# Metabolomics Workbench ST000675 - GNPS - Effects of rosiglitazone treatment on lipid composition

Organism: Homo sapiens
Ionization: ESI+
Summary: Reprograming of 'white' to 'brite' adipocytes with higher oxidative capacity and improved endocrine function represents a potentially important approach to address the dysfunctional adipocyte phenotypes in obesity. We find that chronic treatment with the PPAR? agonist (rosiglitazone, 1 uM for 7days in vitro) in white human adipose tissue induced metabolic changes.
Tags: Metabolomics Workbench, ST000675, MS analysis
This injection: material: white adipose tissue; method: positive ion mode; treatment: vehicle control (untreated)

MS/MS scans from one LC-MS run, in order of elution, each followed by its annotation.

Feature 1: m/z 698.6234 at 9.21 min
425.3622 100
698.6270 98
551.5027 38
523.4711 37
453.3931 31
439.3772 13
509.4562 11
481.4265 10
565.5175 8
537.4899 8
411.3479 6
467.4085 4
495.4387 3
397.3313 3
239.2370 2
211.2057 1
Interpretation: Level 3: TG 39:0 | C42H80O6 | [M+NH4]+.
Peaks: 698.6270: precursor | 565.5175: C36H69O4+ (C6H15NO2 lost) | 551.5027: C35H67O4+ (C7H17NO2 lost) | 537.4899: C34H65O4+ (C8H19NO2 lost) | 523.4711: C33H63O4+ (C9H21NO2 lost) | 509.4562: C32H61O4+ (C10H23NO2 lost) | 481.4265: C30H57O4+ | 467.4085: C29H55O4+ | 453.3931: C28H53O4+ | 439.3772: C27H51O4+ | 425.3622: C26H49O4+ | 411.3479: C25H47O4+

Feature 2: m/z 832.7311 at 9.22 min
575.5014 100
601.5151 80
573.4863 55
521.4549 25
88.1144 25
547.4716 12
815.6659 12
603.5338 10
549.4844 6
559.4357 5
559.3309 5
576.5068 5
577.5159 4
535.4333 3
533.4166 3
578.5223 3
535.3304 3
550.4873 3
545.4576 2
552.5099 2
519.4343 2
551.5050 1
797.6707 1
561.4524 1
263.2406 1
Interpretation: The ion is C52H98NO6+. Class: Glycerolipids. Estimated probability 0.97.
Peaks: 603.5338: C39H71O4+ | 575.5014: C37H67O4+ | 573.4863: C37H65O4+ | 547.4716: C35H63O4+ | 521.4549: C33H61O4+

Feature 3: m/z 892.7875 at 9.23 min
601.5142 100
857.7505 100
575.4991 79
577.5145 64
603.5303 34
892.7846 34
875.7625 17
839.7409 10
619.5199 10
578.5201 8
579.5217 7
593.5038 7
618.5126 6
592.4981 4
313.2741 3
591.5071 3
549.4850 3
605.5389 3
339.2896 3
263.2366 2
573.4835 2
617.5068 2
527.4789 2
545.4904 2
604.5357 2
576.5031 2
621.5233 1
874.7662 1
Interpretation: Level 4: C55H106NO7+.
Peaks: 619.5199: C38H69NO5+• | 592.4981: C36H66NO5+

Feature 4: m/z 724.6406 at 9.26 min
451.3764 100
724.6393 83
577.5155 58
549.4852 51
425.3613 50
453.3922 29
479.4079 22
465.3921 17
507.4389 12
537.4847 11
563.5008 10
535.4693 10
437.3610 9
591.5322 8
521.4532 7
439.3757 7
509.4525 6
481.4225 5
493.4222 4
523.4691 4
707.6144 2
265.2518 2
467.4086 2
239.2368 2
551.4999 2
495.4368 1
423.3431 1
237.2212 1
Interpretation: Lipid: TG 41:1 (C44H82O6, [M+NH4]+).
Peaks: 724.6393: precursor | 591.5322: C38H71O4+ (C6H15NO2 lost) | 563.5008: C36H67O4+ (C8H19NO2 lost) | 549.4852: C35H65O4+ (C9H21NO2 lost) | 537.4847: C34H65O4+ (C10H21NO2 lost) | 535.4693: C34H63O4+ (C10H23NO2 lost) | 507.4389: C32H59O4+ | 481.4225: C30H57O4+ | 479.4079: C30H55O4+ | 465.3921: C29H53O4+ | 453.3922: C28H53O4+ | 451.3764: C28H51O4+ | 439.3757: C27H51O4+ | 437.3610: C27H49O4+ | 425.3613: C26H49O4+

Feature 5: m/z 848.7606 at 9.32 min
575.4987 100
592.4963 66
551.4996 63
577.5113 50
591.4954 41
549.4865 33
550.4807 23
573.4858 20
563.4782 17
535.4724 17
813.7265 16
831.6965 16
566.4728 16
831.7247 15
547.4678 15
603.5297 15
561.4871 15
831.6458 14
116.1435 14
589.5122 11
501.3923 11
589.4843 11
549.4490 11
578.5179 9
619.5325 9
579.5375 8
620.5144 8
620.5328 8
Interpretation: The ion is best explained as C53H102NO6+.
Peaks: 619.5325: C39H71O5+ | 592.4963: C36H66NO5+ | 591.4954: C37H67O5+ | 579.5375: C37H71O4+ | 578.5179: C36H68NO4+ | 561.4871: C36H65O4+ | 550.4807: C34H64NO4+ | 549.4865: C35H65O4+ | 549.4490: C34H61O5+ | 535.4724: C34H63O4+ | 116.1435: C7H18N+

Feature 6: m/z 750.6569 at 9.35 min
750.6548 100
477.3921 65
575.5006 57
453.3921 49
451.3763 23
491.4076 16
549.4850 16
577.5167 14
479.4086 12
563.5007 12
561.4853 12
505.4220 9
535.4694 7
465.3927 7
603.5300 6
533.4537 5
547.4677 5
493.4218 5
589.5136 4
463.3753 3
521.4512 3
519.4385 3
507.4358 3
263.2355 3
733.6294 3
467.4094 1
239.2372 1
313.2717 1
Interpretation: Lipid: TG 43:2 (C46H84O6, [M+NH4]+).
Peaks: 750.6548: precursor | 577.5167: C37H69O4+ (C9H19NO2 lost) | 575.5006: C37H67O4+ (C9H21NO2 lost) | 563.5007: C36H67O4+ (C10H21NO2 lost) | 561.4853: C36H65O4+ (C10H23NO2 lost) | 549.4850: C35H65O4+ | 535.4694: C34H63O4+ | 533.4537: C34H61O4+ | 519.4385: C33H59O4+ | 491.4076: C31H55O4+ | 479.4086: C30H55O4+ | 477.3921: C30H53O4+ | 465.3927: C29H53O4+ | 453.3921: C28H53O4+ | 451.3763: C28H51O4+ | 263.2355: C18H31O+

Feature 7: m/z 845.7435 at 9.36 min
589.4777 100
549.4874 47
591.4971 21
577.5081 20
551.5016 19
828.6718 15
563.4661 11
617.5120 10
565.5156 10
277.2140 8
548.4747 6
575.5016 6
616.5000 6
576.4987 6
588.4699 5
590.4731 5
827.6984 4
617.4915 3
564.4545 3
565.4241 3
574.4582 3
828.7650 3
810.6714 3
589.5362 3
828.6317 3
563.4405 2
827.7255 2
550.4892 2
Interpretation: Not annotated.

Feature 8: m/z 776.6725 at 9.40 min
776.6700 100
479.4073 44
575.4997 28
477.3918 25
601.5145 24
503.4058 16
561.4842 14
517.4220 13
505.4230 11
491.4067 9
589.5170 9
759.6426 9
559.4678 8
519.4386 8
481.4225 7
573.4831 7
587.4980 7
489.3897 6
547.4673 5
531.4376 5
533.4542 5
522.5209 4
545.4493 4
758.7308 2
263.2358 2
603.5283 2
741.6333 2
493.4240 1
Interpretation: triacylglycerol; TG 45:3; C48H86O6; [M+NH4]+.
Peaks: 776.6700: precursor | 589.5170: C38H69O4+ (C10H21NO2 lost) | 533.4542: C34H61O4+ | 519.4386: C33H59O4+ | 505.4230: C32H57O4+ | 491.4067: C31H55O4+ | 481.4225: C30H57O4+ | 479.4073: C30H55O4+ | 477.3918: C30H53O4+ | 263.2358: C18H31O+

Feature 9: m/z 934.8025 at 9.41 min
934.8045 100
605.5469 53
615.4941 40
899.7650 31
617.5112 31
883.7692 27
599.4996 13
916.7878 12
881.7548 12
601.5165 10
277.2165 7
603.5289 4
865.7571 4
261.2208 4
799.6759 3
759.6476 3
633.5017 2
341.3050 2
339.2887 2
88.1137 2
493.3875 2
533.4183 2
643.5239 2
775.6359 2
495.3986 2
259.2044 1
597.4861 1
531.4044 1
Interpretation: The ion is C57H108NO8+. Class: Glycerolipids. Estimated probability 0.95.
Peaks: 934.8045: precursor | 899.7650: C57H103O7+ (H2O + NH3 lost) | 883.7692: C56H101NO6+• | 881.7548: C57H101O6+ (2 H2O + NH3 lost) | 759.6476: C48H87O6+ (C9H21NO2 lost) | 617.5112: C39H69O5+ | 605.5469: C39H73O4+ | 601.5165: C39H69O4+ | 277.2165: C18H29O2+ | 261.2208: C18H29O+

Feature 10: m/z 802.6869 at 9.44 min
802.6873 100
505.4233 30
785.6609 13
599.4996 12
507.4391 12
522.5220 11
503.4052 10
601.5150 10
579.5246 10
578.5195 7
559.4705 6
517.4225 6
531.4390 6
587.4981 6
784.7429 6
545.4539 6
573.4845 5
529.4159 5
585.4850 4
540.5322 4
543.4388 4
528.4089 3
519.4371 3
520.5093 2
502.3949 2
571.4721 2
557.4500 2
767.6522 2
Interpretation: The ion is C50H92NO6+. Class: Glycerolipids. Estimated probability 0.99.
Peaks: 802.6873: precursor | 785.6609: C50H89O6+ (NH3 lost) | 767.6522: C50H87O5+ (H2O + NH3 lost) | 585.4850: C38H65O4+ | 573.4845: C37H65O4+ | 571.4721: C37H63O4+ | 559.4705: C36H63O4+ | 545.4539: C35H61O4+ | 543.4388: C35H59O4+ | 540.5322: C34H70NO3+ | 531.4390: C34H59O4+ | 529.4159: C33H55NO4+• | 522.5220: C34H68NO2+ | 520.5093: C34H66NO2+ | 517.4225: C33H57O4+ | 507.4391: C32H59O4+ | 505.4233: C32H57O4+

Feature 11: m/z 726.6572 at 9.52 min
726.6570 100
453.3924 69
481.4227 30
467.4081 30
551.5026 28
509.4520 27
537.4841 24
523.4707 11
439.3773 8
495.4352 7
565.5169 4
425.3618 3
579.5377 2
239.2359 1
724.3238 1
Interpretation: Level 3: TG 41:0 | C44H84O6 | [M+NH4]+.
Peaks: 726.6570: precursor | 565.5169: C36H69O4+ (C8H19NO2 lost) | 551.5026: C35H67O4+ (C9H21NO2 lost) | 523.4707: C33H63O4+ | 481.4227: C30H57O4+ | 467.4081: C29H55O4+ | 453.3924: C28H53O4+ | 439.3773: C27H51O4+ | 425.3618: C26H49O4+

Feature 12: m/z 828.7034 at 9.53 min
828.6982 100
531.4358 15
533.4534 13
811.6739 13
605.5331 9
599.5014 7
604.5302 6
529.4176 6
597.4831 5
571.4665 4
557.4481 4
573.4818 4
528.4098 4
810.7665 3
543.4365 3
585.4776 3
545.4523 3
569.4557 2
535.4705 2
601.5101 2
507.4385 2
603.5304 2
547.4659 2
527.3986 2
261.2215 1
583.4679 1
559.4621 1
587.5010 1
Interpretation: Precursor ion composition C52H94NO6+; no structure assigned.
Peaks: 604.5302: C38H70NO4+ | 601.5101: C38H67NO4+• | 599.5014: C39H67O4+ | 587.5010: C38H67O4+ | 585.4776: C37H63NO4+• | 569.4557: C37H61O4+ | 557.4481: C35H59NO4+• | 535.4705: C34H63O4+ | 533.4534: C34H61O4+ | 527.3986: C33H53NO4+• | 507.4385: C32H59O4+ | 261.2215: C18H29O+
